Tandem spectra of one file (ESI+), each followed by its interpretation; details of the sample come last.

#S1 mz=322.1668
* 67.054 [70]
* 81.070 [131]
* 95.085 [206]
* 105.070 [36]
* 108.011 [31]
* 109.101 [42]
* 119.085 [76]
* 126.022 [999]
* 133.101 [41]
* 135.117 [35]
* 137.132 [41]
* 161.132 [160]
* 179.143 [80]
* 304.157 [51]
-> Ion C14H28NO5S+, likely [M+H]+ of C14H27NO5S; structure open. Likely class: Fatty Acyls. (p = 0.96). It comes off at 267 s.
Chance of each structure for C14H27NO5S [M+H]+: CC(=O)CCCCCCCCCC(=O)NCCS(=O)(=O)O (in silico), p=0.17 | not listed, p=0.83
Fragment ions: 304.157 C14H26NO4S+ (loss of H2O) | 179.143 C12H19O+ (loss of C2H9NO4S) | 161.132 C12H17+ (loss of C2H11NO5S) | 137.132 C10H17+ (loss of C4H11NO5S) | 133.101 C10H13+ (loss of C4H15NO5S) | 126.022 C2H8NO3S+ (loss of C12H20O2) | 119.085 C9H11+ | 109.101 C8H13+ | 95.085 C7H11+ | 81.070 C6H9+ | 67.054 C5H7+

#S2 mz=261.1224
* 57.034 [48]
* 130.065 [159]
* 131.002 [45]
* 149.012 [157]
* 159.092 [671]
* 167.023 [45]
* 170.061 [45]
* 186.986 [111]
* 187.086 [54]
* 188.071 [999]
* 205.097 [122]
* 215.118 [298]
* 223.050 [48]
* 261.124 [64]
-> Ion C14H17N2O3+, likely [M+H]+ of C14H16N2O3; structure open. Likely class: Carboxylic acids and derivatives. (p = 0.96). It comes off at 243 s.
Chance of each structure for C14H16N2O3 [M+H]+: 3-(1H-indol-3-yl)-2-(propanoylamino)propanoic acid, CCC(=O)NC(Cc1c[nH]c2ccccc12)C(=O)O (in silico), p=0.12 | not listed, p=0.88
Fragment ions: 261.124 precursor | 215.118 C13H15N2O+ (loss of CH2O2) | 205.097 C11H13N2O2+ (loss of C3H4O) | 188.071 C11H10NO2+ (loss of C3H7NO) | 187.086 C11H11N2O+ (loss of C3H6O2) | 170.061 C11H8NO+ (loss of C3H9NO2) | 159.092 C10H11N2+ (loss of C4H6O3) | 130.065 C9H8N+ (loss of C5H9NO3) | 57.034 C3H5O+

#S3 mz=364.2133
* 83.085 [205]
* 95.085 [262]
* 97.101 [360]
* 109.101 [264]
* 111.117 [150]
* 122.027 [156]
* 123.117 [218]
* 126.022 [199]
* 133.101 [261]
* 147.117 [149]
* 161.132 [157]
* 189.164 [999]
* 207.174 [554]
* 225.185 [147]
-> Ion C17H34NO5S+, likely [M+H]+ of C17H33NO5S; structure open. Likely class: Carboxylic acids and derivatives. (p = 0.96). It comes off at 248 s.
Fragment ions: 225.185 C14H25O2+ (loss of C3H9NO3S) | 207.174 C14H23O+ (loss of C3H11NO4S) | 189.164 C14H21+ (loss of C3H13NO5S) | 161.132 C12H17+ | 147.117 C11H15+ | 133.101 C10H13+ | 126.022 C2H8NO3S+ | 123.117 C9H15+ | 122.027 C3H8NO2S+ | 111.117 C8H15+ | 109.101 C8H13+ | 97.101 C7H13+ | 95.085 C7H11+ | 83.085 C6H11+

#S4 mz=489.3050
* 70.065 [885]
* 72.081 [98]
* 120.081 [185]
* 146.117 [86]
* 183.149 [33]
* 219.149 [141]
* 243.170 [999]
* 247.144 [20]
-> The ion is C26H41N4O5+. Likely class: Polypeptides. (p = 0.99). It comes off at 254 s.
Fragment ions: 243.170 C12H23N2O3+ | 219.149 C13H19N2O+ | 146.117 C7H16NO2+ | 120.081 C8H10N+ | 72.081 C4H10N+ | 70.065 C4H8N+

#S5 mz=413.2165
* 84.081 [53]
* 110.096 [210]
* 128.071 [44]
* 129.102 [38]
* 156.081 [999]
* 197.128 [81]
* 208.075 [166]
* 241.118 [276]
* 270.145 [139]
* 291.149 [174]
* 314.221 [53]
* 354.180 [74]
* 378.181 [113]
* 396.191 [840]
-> The ion is C22H29N4O4+. Likely class: Carboxylic acids and derivatives. (p = 0.99). It comes off at 247 s.
Fragment ions: 396.191 C22H26N3O4+ (loss of NH3) | 378.181 C22H24N3O3+ (loss of H2O + NH3) | 354.180 C20H24N3O3+ (loss of C2H5NO) | 291.149 C19H19N2O+ (loss of C3H10N2O3) | 270.145 C12H20N3O4+ (loss of C10H9N) | 241.118 C11H17N2O4+ (loss of C11H12N2) | 208.075 C14H10NO+ | 197.128 C10H17N2O2+ | 156.081 C11H10N+ | 128.071 C6H10NO2+ | 110.096 C7H12N+ | 84.081 C5H10N+

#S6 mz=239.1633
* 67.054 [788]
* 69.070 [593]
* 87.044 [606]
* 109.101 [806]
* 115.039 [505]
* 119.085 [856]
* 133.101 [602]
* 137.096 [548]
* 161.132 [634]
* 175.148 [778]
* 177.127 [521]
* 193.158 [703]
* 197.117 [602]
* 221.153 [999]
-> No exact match. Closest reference: 5-hydroxyculmorin, CC1(C)C(O)CCC2(C)C3C(O)CC2(C)C(O)C31 ([M+H-H2O]+ 237.1849), shifted by +1.9793 (+O -CH2). Ion formula C14H23O3+. Treat the relationship as a lead only. It comes off at 239 s.
Fragment ions: 221.153 C14H21O2+ (loss of H2O) | 193.158 C13H21O+ (loss of CH2O2) | 177.127 C12H17O+ (loss of C2H6O2) | 175.148 C13H19+ (loss of CH2O2 + H2O) | 161.132 C12H17+ (loss of C2H6O3) | 137.096 C9H13O+ (loss of C5H10O2) | 133.101 C10H13+ (loss of C4H10O3) | 119.085 C9H11+ (loss of C5H12O3) | 109.101 C8H13+ (loss of C6H10O3) | 87.044 C4H7O2+ (loss of C10H16O) | 69.070 C5H9+ (loss of C9H14O3) | 67.054 C5H7+ (loss of C9H16O3)

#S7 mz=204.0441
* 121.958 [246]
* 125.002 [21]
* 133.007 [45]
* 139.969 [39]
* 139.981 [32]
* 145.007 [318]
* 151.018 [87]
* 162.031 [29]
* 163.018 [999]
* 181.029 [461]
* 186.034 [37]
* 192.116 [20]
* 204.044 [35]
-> Not annotated. It comes off at 260 s.

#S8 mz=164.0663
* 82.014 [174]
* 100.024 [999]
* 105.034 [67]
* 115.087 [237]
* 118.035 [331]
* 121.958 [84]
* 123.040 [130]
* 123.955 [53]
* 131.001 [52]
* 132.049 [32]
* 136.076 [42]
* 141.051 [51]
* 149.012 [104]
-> No confident match or formula. It comes off at 273 s.

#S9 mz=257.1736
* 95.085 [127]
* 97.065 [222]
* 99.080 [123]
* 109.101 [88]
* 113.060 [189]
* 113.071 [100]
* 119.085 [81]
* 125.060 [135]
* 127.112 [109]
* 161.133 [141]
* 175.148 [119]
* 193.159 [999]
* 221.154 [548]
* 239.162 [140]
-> The ion is C14H25O4+. (p = 1.00). It comes off at 265 s.
Fragment ions: 221.154 C14H21O2+ (loss of 2 H2O) | 193.159 C13H21O+ (loss of CH2O2 + H2O) | 175.148 C13H19+ (loss of CH6O4) | 161.133 C12H17+ (loss of C2H8O4) | 127.112 C8H15O+ (loss of C6H10O3) | 125.060 C7H9O2+ (loss of C7H16O2) | 119.085 C9H11+ (loss of C5H14O4) | 113.060 C6H9O2+ (loss of C8H16O2) | 109.101 C8H13+ (loss of C6H12O4) | 99.080 C6H11O+ (loss of C8H14O3) | 97.065 C6H9O+ (loss of C8H16O3) | 95.085 C7H11+ (loss of C7H14O4)

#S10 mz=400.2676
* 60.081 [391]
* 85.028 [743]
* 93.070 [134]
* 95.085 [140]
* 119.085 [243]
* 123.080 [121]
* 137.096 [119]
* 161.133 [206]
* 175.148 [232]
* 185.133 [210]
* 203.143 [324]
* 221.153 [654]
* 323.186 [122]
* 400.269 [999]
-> Level 3: CAR 14:2;O2 | C21H37NO6 | [M+H]+. It comes off at 269 s.
Fragment ions: 400.269 precursor | 323.186 C18H27O5+ (loss of C3H11NO) | 221.153 C14H21O2+ (loss of C7H17NO4) | 203.143 C14H19O+ (loss of C7H19NO5) | 185.133 C14H17+ | 175.148 C13H19+ | 161.133 C12H17+ | 137.096 C9H13O+ | 123.080 C8H11O+ | 119.085 C9H11+ | 95.085 C7H11+ | 93.070 C7H9+ | 85.028 C4H5O2+ | 60.081 C3H10N+

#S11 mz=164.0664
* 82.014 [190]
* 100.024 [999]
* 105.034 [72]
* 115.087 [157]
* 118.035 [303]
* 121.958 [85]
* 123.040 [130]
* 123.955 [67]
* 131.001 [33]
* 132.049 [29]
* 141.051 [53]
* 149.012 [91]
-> No confident match or formula. It comes off at 243 s.

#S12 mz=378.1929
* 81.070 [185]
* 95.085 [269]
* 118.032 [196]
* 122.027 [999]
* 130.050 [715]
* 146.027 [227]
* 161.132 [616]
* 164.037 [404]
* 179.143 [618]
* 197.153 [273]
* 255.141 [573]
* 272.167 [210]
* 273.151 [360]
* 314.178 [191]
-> Ion C17H32NO6S+, likely [M+H]+ of C17H31NO6S; structure open. Likely class: Carboxylic acids and derivatives. (p = 0.95). It comes off at 255 s.
Chance of each structure for C17H31NO6S [M+H]+: CC(=O)NC(CSC(CCCCCCCC(C)O)CC(=O)O)C(=O)O (in silico), p=0.13 | CC(=O)NC(CSC(CO)CCCCCCCCCC(=O)O)C(=O)O, p=0.09 | not listed, p=0.78
Fragment ions: 314.178 C16H28NO3S+ (loss of CH2O2 + H2O) | 273.151 C14H25O3S+ (loss of C3H7NO3) | 272.167 C14H26NO2S+ (loss of C3H6O4) | 255.141 C14H23O2S+ (loss of C3H9NO4) | 197.153 C12H21O2+ (loss of C5H11NO4S) | 179.143 C12H19O+ (loss of C5H13NO5S) | 164.037 C5H10NO3S+ | 161.132 C12H17+ | 146.027 C5H8NO2S+ | 130.050 C5H8NO3+ | 122.027 C3H8NO2S+ | 118.032 C4H8NOS+ | 95.085 C7H11+ | 81.070 C6H9+

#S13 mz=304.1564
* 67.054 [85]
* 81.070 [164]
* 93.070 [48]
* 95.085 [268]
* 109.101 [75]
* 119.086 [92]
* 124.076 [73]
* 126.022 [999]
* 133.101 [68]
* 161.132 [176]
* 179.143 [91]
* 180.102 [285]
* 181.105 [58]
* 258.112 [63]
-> Level 3: related to FA 11:1 amide of taurine, with +C (+12.0000 Da). So [M+H]+ of C14H25NO4S. The link is tentative. It comes off at 251 s.
Fragment ions: 179.143 C12H19O+ (loss of C2H7NO3S) | 161.132 C12H17+ (loss of C2H9NO4S) | 133.101 C10H13+ (loss of C4H13NO4S) | 126.022 C2H8NO3S+ (loss of C12H18O) | 119.086 C9H11+ (loss of C5H15NO4S) | 109.101 C8H13+ (loss of C6H13NO4S) | 95.085 C7H11+ | 93.070 C7H9+ | 81.070 C6H9+ | 67.054 C5H7+

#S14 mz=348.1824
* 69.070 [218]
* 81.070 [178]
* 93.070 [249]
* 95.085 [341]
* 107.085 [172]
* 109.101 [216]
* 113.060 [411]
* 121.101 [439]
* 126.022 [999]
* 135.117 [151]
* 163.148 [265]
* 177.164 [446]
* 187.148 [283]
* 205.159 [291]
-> Best ion formula, uncertain: C16H30NO5S+. This ion alone may not settle the call. (p = 0.72). It comes off at 260 s.
Fragment ions: 205.159 C14H21O+ (loss of C2H9NO4S) | 187.148 C14H19+ (loss of C2H11NO5S) | 177.164 C13H21+ (loss of C3H9NO5S) | 163.148 C12H19+ (loss of C4H11NO5S) | 135.117 C10H15+ | 126.022 C2H8NO3S+ | 121.101 C9H13+ | 113.060 C6H9O2+ | 109.101 C8H13+ | 107.085 C8H11+ | 95.085 C7H11+ | 93.070 C7H9+ | 81.070 C6H9+ | 69.070 C5H9+

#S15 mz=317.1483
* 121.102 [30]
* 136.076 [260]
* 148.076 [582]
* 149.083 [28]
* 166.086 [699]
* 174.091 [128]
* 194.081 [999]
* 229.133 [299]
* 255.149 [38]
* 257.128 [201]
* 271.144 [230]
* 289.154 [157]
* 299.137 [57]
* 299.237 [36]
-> The ion is C17H21N2O4+. (p = 0.99). It comes off at 245 s.
Fragment ions: 289.154 C16H21N2O3+ (loss of CO) | 271.144 C16H19N2O2+ (loss of CH2O2) | 257.128 C15H17N2O2+ (loss of C2H4O2) | 229.133 C14H17N2O+ (loss of C3H4O3) | 194.081 C10H12NO3+ (loss of C7H9NO) | 174.091 C11H12NO+ (loss of C6H9NO3) | 166.086 C9H12NO2+ (loss of C8H9NO2) | 148.076 C9H10NO+ (loss of C8H11NO3) | 136.076 C8H10NO+ (loss of C9H11NO3)

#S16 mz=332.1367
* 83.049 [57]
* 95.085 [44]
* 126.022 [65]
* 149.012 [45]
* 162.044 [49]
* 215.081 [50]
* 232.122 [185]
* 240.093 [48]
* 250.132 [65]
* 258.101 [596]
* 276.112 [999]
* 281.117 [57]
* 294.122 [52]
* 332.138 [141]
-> No confident match or formula. It comes off at 254 s.

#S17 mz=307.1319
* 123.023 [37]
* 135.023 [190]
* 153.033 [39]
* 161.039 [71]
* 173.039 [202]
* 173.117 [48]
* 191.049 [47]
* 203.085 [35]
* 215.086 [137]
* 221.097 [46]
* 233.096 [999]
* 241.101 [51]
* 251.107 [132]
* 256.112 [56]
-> Precursor ion composition C20H19O3+; no structure assigned. It comes off at 251 s.
Fragment ions: 251.107 C17H15O2+ (loss of C3H4O) | 241.101 C19H13+ (loss of CH6O3) | 233.096 C17H13O+ (loss of C3H6O2) | 221.097 C16H13O+ (loss of C4H6O2) | 215.086 C17H11+ (loss of C3H8O3)

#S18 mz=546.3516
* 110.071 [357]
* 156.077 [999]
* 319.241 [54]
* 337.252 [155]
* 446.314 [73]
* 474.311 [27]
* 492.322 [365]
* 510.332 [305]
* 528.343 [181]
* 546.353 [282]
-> Ion C30H48N3O6+, likely [M+H]+ of C30H47N3O6; structure open. (p = 0.97). It comes off at 256 s.
Chance of each structure for C30H47N3O6 [M+H]+: His-CA, CC(CCC(=O)NC(Cc1cnc[nH]1)C(=O)O)C1CCC2C3C(O)CC4CC(O)CCC4(C)C3CC(O)C12C, p=0.14 | His-bMCA, CC(CCC(=O)NC(Cc1cnc[nH]1)C(=O)O)C1CCC2C3C(O)C(O)C4CC(O)CCC4(C)C3CCC12C (in silico), p=0.08 | not listed, p=0.78
Fragment ions: 546.353 precursor | 528.343 C30H46N3O5+ (loss of H2O) | 510.332 C30H44N3O4+ (loss of 2 H2O) | 492.322 C30H42N3O3+ (loss of 3 H2O) | 337.252 C24H33O+ | 319.241 C24H31+ | 156.077 C6H10N3O2+ | 110.071 C5H8N3+

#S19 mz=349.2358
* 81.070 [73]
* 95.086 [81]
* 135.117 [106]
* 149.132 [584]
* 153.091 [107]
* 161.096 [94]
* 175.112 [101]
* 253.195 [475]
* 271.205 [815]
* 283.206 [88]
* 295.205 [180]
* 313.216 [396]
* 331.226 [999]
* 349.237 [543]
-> The ion is C21H33O4+. (p = 1.00). It comes off at 230 s.
Fragment ions: 349.237 precursor | 331.226 C21H31O3+ (loss of H2O) | 313.216 C21H29O2+ (loss of 2 H2O) | 295.205 C21H27O+ (loss of 3 H2O) | 283.206 C20H27O+ (loss of CH6O3) | 271.205 C19H27O+ (loss of C2H6O3) | 253.195 C19H25+ (loss of C2H8O4) | 175.112 C12H15O+ (loss of C9H18O3) | 161.096 C11H13O+ (loss of C10H20O3) | 153.091 C9H13O2+ (loss of C12H20O2) | 149.132 C11H17+ | 135.117 C10H15+ | 95.086 C7H11+ | 81.070 C6H9+

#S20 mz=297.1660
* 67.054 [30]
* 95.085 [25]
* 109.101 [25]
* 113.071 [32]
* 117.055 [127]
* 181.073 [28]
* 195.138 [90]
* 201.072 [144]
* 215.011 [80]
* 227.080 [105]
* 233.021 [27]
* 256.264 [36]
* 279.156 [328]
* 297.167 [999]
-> The ion is C14H26NaO5+. This ion alone may not settle the call. (p = 0.93). It comes off at 261 s.
Fragment ions: 297.167 precursor | 279.156 C14H24NaO4+ (loss of H2O) | 195.138 C12H19O2+ (loss of C2H7NaO3) | 117.055 C5H9O3+ (loss of C9H17NaO2) | 109.101 C8H13+ (loss of C6H13NaO5) | 95.085 C7H11+ | 67.054 C5H7+

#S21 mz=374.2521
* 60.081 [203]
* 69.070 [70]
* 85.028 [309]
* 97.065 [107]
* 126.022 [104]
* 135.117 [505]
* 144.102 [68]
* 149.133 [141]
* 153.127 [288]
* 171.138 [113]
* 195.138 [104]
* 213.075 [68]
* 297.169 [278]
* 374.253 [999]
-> CAR 12:1;O2, C19H35NO6, [M+H]+; acylcarnitine by its class-specific fragments. The places of the oxygens and of any double bond are not determined. It comes off at 243 s.
Fragment ions: 374.253 precursor | 297.169 C16H25O5+ (loss of C3H11NO) | 195.138 C12H19O2+ (loss of C7H17NO4) | 171.138 C10H19O2+ | 153.127 C10H17O+ | 149.133 C11H17+ | 144.102 C7H14NO2+ | 135.117 C10H15+ | 97.065 C6H9O+ | 85.028 C4H5O2+ | 69.070 C5H9+ | 60.081 C3H10N+

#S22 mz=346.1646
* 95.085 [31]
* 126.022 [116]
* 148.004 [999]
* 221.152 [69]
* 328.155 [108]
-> Ion C14H29NNaO5S+, likely [M+Na]+ of C14H29NO5S; structure open. Likely class: Fatty Acyls. (p = 0.98). It comes off at 273 s.
Chance of each structure for C14H29NO5S [M+Na]+: O=C(CCCCCCCCCCCO)NCCS(=O)(=O)O (in silico), p=0.07 | CC(O)CCCCCCCCCC(=O)NCCS(=O)(=O)O (in silico), p=0.06 | CCCCCCCCCC(O)CC(=O)NCCS(=O)(=O)O (in silico), p=0.03 | not listed, p=0.84
Fragment ions: 328.155 C14H27NNaO4S+ (loss of H2O) | 221.152 C12H22NaO2+ (loss of C2H7NO3S) | 148.004 C2H7NNaO3S+ (loss of C12H22O2) | 126.022 C2H8NO3S+

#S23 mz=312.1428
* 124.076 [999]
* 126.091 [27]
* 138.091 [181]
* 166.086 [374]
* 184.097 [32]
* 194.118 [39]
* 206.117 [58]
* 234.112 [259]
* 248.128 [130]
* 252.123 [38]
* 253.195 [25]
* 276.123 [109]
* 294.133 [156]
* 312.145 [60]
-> The ion is C15H22NO6+. (p = 0.99). It comes off at 231 s.
Fragment ions: 312.145 precursor | 294.133 C15H20NO5+ (loss of H2O) | 276.123 C15H18NO4+ (loss of 2 H2O) | 248.128 C14H18NO3+ (loss of CH2O2 + H2O) | 234.112 C13H16NO3+ (loss of C2H6O3) | 206.117 C12H16NO2+ (loss of C3H6O4) | 166.086 C9H12NO2+ (loss of C6H10O4) | 138.091 C8H12NO+ (loss of C7H10O5) | 124.076 C7H10NO+ (loss of C8H12O5)

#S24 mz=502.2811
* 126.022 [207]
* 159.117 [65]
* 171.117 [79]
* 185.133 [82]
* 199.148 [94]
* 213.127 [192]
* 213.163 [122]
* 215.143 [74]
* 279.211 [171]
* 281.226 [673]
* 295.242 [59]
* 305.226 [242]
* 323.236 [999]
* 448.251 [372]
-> Level 2: C25H43NO7S | [M+H]+ | CC(CC(=O)NCCS(=O)(=O)O)C1CCC2C3C(O)CC4CC(O)CCC4(C)C3CC(O)C12C. It comes off at 250 s.
Fragment ions: 448.251 C25H38NO4S+ (loss of 3 H2O) | 323.236 C23H31O+ (loss of C2H13NO6S) | 305.226 C23H29+ (loss of C2H15NO7S) | 295.242 C22H31+ | 215.143 C15H19O+ | 213.163 C16H21+ | 213.127 C15H17O+ | 199.148 C15H19+ | 185.133 C14H17+ | 171.117 C13H15+ | 159.117 C12H15+ | 126.022 C2H8NO3S+

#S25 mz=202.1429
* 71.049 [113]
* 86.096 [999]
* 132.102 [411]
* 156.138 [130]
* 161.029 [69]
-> Ion C10H20NO3+, likely [M+H]+ of C10H19NO3; structure open. Likely class: Carboxylic acids and derivatives. (p = 1.00). It comes off at 249 s.
Fragment ions: 156.138 C9H18NO+ (loss of CH2O2) | 132.102 C6H14NO2+ (loss of C4H6O) | 86.096 C5H12N+ (loss of C5H8O3) | 71.049 C4H7O+ (loss of C6H13NO2)

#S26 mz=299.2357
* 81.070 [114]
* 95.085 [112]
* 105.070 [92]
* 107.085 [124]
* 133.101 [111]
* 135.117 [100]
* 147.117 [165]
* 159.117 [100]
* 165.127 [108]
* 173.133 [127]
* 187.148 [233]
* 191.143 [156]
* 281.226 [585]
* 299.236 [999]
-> The ion is C21H31O+. Likely class: Steroids and steroid derivatives. (p = 1.00). It comes off at 258 s.
Fragment ions: 299.236 precursor | 281.226 C21H29+ (loss of H2O) | 191.143 C13H19O+ (loss of C8H12) | 187.148 C14H19+ (loss of C7H12O) | 173.133 C13H17+ (loss of C8H14O) | 165.127 C11H17O+ (loss of C10H14) | 159.117 C12H15+ (loss of C9H16O) | 147.117 C11H15+ (loss of C10H16O) | 135.117 C10H15+ (loss of C11H16O) | 133.101 C10H13+ (loss of C11H18O) | 107.085 C8H11+ (loss of C13H20O) | 105.070 C8H9+ (loss of C13H22O) | 95.085 C7H11+ | 81.070 C6H9+

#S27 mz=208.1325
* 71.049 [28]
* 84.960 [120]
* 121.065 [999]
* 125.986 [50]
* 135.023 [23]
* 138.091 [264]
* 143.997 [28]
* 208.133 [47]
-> The ion is C12H18NO2+. Likely class: Phenols. (p = 1.00). It comes off at 230 s.
Fragment ions: 208.133 precursor | 138.091 C8H12NO+ (loss of C4H6O) | 121.065 C8H9O+ (loss of C4H9NO)

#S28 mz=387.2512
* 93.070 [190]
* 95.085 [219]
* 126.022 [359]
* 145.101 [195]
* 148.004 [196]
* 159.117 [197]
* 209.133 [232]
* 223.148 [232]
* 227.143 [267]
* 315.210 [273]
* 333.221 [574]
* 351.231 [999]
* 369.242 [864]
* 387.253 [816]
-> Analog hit: a known compound | CC(CCC(=O)O)C1CCC2C3C(=O)CC4CC(=O)CCC4(C)C3CCC12C | [M+H]+ | delta -2.0157 | -H2. Ion C24H35O4+, neutral C24H34O4. The scaffold is a hypothesis. It comes off at 255 s.
Fragment ions: 387.253 precursor | 369.242 C24H33O3+ (loss of H2O) | 351.231 C24H31O2+ (loss of 2 H2O) | 333.221 C24H29O+ (loss of 3 H2O) | 315.210 C24H27+ (loss of H8O4) | 227.143 C16H19O+ (loss of C8H16O3) | 223.148 C17H19+ (loss of C7H16O4) | 209.133 C16H17+ (loss of C8H18O4) | 159.117 C12H15+ | 145.101 C11H13+ | 95.085 C7H11+ | 93.070 C7H9+

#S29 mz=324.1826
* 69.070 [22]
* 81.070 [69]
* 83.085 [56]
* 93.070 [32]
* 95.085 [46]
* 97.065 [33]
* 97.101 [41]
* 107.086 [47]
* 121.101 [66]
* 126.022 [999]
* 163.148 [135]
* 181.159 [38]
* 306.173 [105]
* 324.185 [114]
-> Ion C14H30NO5S+, likely [M+H]+ of C14H29NO5S; structure open. Likely class: Fatty Acyls. (p = 0.98). It comes off at 273 s.
Fragment ions: 324.185 precursor | 306.173 C14H28NO4S+ (loss of H2O) | 163.148 C12H19+ (loss of C2H11NO5S) | 126.022 C2H8NO3S+ (loss of C12H22O2) | 121.101 C9H13+ | 107.086 C8H11+ | 97.101 C7H13+ | 95.085 C7H11+ | 83.085 C6H11+ | 81.070 C6H9+

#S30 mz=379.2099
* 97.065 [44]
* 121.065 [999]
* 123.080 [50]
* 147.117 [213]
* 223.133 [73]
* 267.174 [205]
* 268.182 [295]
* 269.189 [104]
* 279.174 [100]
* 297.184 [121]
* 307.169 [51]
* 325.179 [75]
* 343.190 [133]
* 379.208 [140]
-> Ion C21H31O6+, likely [M+H]+ of C21H30O6; structure open. Likely class: Steroids and steroid derivatives. (p = 0.96). It comes off at 260 s.
Chance of each structure for C21H30O6 [M+H]+: CC12CCC(=O)C=C1CCC1C2C(O)CC2(C)C1CCC2(O)C(=O)C(O)O, p=0.14 | 18-hydroxycortisol, CC12CCC(=O)C=C1CCC1C2C(O)CC2(CO)C1CCC2(O)C(=O)CO, p=0.08 | CC12CCC(=O)C=C1CC(O)C1C2C(O)CC2(C)C1CCC2(O)C(=O)CO, p=0.05 | CC12CCC(=O)C=C1CCC1C2C(O)CC23COC(O)(CO)C2(O)CCC13, p=0.05 | CC12CCC(=O)C=C1CCC1C2C(O)CC2(C)C(O)(C(=O)CO)CCC12O, p=0.04 | not listed, p=0.64
Fragment ions: 379.208 precursor | 343.190 C21H27O4+ (loss of 2 H2O) | 325.179 C21H25O3+ (loss of 3 H2O) | 307.169 C21H23O2+ (loss of H8O4) | 297.184 C20H25O2+ (loss of CH6O4) | 279.174 C20H23O+ (loss of CH8O5) | 269.189 C19H25O+ (loss of C2H6O5) | 268.182 C19H24O+• | 267.174 C19H23O+ (loss of C2H8O5) | 223.133 C13H19O3+ (loss of C8H12O3) | 147.117 C11H15+ | 123.080 C8H11O+ | 121.065 C8H9O+ | 97.065 C6H9O+

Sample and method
Organism or sample type: Panthera pardus
Mass spectrometer: Q Exactive
Study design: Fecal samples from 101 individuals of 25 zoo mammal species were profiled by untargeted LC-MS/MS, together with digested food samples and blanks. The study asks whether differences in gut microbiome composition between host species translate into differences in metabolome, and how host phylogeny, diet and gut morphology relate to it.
Material: feces
Extract: 50% methanol
Method: LC-MS/MS, Q Exactive, DDA
Dataset: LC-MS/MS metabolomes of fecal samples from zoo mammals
